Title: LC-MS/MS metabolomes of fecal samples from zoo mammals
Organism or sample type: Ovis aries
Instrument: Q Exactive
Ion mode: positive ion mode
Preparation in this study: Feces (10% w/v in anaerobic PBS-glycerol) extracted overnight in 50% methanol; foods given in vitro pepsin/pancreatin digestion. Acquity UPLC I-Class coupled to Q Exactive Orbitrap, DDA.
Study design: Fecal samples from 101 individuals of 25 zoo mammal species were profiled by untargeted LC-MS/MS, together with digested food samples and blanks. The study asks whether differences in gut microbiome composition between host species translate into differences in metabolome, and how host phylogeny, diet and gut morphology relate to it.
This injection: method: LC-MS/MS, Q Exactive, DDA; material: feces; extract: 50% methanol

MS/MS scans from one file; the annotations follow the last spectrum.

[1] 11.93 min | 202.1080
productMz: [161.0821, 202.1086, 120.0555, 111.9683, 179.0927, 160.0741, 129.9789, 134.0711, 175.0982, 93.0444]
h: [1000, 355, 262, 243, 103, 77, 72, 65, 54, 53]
annotation: ["C8H9N4+", "C10H12N5+ precursor", "C6H6N3+", null, null, null, null, "C7H8N3+", "C9H11N4+", "C5H5N2+"]
[2] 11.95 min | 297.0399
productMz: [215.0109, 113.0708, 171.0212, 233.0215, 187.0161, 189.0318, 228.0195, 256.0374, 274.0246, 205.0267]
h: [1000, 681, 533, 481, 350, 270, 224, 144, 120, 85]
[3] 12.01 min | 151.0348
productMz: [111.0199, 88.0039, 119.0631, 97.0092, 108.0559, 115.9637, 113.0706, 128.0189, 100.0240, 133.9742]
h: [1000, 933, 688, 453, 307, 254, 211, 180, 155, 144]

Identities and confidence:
1 (202.1080): The ion is C10H12N5+.
2 (297.0399): Unknown.
3 (151.0348): Not annotated.
